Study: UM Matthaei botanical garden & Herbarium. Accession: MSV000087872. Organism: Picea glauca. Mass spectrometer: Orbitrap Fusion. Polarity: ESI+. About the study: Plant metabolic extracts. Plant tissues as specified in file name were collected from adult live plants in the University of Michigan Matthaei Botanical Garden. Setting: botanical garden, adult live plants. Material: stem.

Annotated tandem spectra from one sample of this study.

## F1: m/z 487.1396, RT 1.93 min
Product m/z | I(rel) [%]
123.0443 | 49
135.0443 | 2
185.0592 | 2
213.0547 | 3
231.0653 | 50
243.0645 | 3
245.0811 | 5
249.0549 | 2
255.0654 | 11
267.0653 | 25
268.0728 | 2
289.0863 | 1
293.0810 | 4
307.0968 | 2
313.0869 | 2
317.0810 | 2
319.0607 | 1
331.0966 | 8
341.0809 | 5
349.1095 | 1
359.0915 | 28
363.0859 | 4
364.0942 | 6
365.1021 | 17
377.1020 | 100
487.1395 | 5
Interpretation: Ion formula C28H23O8+; adduct and structure open.

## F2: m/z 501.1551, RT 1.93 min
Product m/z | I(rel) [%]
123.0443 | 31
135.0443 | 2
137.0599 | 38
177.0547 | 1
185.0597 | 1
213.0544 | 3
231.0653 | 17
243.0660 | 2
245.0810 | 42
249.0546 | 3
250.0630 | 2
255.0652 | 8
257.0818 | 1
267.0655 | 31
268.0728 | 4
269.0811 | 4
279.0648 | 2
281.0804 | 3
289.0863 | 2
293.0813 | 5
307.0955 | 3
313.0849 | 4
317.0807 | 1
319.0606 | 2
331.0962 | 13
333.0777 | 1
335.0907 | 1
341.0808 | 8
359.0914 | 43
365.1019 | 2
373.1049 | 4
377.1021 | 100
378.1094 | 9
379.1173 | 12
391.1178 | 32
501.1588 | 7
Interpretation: Likely formula C29H24O8 ([M+H]+, ion C29H25O8+).

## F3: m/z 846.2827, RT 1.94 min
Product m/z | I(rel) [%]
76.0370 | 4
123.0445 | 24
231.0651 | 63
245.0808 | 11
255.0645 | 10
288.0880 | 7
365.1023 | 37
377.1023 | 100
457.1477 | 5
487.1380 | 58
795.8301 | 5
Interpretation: No confident match or formula.

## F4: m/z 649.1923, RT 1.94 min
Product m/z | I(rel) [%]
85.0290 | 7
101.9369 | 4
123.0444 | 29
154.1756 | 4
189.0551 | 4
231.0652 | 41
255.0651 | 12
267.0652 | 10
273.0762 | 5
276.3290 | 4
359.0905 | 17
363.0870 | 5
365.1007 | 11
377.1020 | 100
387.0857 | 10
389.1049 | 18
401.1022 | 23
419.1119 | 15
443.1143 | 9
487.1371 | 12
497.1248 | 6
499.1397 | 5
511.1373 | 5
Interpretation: Likely formula C34H32O13 ([M+H]+, ion C34H33O13+).

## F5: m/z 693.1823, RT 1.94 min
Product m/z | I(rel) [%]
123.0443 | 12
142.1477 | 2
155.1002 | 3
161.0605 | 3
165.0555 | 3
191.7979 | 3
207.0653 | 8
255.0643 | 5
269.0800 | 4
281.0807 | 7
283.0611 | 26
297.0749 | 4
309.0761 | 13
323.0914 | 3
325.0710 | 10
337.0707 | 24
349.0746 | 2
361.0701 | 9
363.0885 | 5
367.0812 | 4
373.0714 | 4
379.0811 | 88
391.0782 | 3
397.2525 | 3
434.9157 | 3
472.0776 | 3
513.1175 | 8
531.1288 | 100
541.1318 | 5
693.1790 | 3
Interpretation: Ion formula C35H33O15+; adduct and structure open.

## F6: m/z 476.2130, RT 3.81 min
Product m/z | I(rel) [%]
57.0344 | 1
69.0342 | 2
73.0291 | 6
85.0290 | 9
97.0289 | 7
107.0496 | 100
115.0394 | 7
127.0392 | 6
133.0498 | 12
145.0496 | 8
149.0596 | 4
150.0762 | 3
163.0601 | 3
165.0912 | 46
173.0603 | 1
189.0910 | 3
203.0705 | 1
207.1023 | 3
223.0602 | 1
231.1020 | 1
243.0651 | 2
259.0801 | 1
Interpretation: Likely formula C21H30O11 ([M+NH4]+, ion C21H34NO11+). Class: Organooxygen compounds.

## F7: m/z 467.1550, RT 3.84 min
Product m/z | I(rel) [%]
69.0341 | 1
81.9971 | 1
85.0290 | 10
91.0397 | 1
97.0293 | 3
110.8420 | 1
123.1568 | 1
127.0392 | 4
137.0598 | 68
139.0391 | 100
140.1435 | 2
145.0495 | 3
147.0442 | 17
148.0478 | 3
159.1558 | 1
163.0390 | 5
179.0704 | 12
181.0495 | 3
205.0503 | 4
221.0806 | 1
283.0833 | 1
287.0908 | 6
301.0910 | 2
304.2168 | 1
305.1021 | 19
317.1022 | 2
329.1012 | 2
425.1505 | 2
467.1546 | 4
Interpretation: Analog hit: Catechin 3-O-glucose | OCC1OC(OC2Cc3c(O)cc(O)cc3OC2c2ccc(O)c(O)c2)C(O)C(O)C1O | [M+H]+ | delta +14.0157 | +CH2. Ion C22H27O11+, neutral C22H26O11. Probably one more CH2 (methylated form or homolog); the site is not known. Treat the relationship as a lead only.

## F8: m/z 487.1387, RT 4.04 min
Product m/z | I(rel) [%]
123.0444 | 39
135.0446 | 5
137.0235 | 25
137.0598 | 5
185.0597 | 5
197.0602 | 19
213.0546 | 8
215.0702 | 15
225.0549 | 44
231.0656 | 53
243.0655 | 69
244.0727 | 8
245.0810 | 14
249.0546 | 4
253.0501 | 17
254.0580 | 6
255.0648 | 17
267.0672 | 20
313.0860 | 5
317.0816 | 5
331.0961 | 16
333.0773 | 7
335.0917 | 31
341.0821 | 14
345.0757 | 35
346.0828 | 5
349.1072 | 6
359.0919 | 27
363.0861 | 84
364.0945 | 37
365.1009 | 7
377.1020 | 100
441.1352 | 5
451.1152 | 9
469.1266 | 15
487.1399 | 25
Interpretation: Likely formula C28H22O8 ([M+H]+, ion C28H23O8+).

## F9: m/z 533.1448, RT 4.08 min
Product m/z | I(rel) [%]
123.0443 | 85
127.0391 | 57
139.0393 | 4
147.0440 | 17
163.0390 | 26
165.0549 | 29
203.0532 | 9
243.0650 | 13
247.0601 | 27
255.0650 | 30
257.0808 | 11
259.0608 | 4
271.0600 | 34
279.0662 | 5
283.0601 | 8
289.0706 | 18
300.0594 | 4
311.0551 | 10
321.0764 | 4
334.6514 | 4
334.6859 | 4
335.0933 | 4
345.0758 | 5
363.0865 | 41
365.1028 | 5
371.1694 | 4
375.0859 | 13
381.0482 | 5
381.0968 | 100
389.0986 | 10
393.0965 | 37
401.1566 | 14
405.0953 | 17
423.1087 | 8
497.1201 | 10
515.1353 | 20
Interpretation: Likely formula C29H24O10 ([M+H]+, ion C29H25O10+).

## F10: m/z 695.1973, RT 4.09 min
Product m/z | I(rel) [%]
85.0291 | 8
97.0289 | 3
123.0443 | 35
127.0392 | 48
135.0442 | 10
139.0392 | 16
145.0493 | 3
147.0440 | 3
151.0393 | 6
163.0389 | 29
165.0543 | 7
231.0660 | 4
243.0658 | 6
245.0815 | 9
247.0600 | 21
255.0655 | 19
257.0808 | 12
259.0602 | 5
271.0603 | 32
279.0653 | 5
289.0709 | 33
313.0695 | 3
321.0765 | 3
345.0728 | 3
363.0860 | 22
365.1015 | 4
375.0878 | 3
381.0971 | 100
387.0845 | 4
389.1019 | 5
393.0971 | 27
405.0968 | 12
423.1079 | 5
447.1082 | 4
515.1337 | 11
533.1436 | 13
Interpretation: Likely formula C35H34O15 ([M+H]+, ion C35H35O15+).

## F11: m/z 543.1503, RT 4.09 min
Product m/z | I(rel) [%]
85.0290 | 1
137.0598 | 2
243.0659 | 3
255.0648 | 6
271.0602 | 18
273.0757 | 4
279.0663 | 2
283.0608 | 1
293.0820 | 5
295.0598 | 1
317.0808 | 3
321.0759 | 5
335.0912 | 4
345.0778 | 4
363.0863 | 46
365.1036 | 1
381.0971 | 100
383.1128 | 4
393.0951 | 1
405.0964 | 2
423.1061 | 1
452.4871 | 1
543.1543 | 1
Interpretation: Ion formula C27H27O12+; adduct and structure open.

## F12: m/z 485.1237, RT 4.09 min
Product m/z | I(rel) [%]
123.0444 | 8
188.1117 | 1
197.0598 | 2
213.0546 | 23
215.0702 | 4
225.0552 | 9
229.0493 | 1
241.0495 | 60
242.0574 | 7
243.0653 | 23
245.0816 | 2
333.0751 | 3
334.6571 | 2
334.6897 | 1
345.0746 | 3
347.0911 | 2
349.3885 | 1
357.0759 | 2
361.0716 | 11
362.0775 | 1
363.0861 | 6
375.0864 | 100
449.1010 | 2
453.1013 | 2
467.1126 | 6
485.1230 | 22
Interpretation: Likely formula C28H20O8 ([M+H]+, ion C28H21O8+).
Possible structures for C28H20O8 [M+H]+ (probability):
  0.10 Oc1cc(O)cc(C2c3c(cc(O)c4c3ccc3cc(O)c(O)cc34)OC2c2ccc(O)c(O)c2)c1
  0.90 none of these

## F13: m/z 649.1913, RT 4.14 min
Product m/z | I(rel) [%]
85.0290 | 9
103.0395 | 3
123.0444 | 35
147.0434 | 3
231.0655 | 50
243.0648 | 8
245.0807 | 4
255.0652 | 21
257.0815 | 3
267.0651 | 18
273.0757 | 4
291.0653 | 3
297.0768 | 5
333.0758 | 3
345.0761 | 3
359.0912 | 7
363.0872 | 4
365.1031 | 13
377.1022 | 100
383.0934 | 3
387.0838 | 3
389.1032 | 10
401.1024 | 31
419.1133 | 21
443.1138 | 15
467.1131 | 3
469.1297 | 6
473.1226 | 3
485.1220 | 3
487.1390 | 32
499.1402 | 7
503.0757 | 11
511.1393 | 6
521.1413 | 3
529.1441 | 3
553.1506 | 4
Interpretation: Likely formula C34H32O13 ([M+H]+, ion C34H33O13+).

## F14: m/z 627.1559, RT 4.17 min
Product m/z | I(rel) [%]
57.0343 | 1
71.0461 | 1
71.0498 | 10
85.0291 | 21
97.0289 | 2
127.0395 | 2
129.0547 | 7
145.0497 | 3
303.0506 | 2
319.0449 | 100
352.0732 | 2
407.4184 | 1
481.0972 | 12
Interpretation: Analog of kaempferol-3-O-rutinoside (CC1OC(OCC2OC(Oc3c(-c4ccc(O)cc4)oc4cc(O)cc(O)c4c3=O)C(O)C(O)C2O)C(O)C(O)C1O); mass difference +31.9898, +O2. So [M+H]+ of C27H30O17. Likely change: two more oxygens.

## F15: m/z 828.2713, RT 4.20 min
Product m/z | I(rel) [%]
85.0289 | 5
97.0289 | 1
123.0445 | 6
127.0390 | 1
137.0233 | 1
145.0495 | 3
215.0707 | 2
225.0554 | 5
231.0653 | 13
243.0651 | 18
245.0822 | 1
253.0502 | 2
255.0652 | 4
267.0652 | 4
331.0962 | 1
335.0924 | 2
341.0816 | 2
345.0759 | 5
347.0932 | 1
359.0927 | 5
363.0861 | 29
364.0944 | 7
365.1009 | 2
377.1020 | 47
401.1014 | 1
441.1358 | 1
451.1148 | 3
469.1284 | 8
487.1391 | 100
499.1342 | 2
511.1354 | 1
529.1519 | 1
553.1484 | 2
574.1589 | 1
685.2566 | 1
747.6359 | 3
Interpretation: Likely formula C40H42O18 ([M+NH4]+, ion C40H46NO18+).

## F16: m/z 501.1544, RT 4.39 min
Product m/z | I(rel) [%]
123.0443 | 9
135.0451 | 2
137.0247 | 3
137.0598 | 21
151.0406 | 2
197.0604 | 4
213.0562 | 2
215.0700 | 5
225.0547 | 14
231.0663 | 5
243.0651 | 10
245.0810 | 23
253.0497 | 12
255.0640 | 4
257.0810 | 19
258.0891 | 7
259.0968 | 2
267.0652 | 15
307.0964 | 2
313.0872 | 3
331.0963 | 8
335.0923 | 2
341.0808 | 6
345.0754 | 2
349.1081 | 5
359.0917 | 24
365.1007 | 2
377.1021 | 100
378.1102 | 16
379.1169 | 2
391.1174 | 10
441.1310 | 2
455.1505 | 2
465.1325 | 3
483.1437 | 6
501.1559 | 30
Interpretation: Likely formula C29H24O8 ([M+H]+, ion C29H25O8+).

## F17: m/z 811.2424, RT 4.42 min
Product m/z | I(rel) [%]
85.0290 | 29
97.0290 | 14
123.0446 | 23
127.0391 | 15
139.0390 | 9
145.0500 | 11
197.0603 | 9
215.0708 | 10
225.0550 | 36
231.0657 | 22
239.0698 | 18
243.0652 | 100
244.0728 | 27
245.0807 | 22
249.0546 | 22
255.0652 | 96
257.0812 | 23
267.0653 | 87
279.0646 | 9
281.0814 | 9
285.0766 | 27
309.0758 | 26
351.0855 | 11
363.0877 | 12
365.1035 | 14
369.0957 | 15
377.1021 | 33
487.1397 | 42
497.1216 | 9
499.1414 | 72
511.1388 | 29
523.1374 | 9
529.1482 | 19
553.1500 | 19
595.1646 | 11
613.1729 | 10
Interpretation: Likely formula C40H42O18 ([M+H]+, ion C40H43O18+).

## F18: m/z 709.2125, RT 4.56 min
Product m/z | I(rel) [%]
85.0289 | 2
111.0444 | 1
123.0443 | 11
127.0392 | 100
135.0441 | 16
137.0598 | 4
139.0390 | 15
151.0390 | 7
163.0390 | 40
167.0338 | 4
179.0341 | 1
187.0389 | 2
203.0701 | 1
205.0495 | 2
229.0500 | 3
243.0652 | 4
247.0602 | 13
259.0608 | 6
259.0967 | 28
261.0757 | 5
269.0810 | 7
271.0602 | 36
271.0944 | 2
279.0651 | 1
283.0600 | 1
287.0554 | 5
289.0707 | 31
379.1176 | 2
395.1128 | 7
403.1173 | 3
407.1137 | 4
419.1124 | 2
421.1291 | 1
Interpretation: Likely formula C36H36O15 ([M+H]+, ion C36H37O15+).
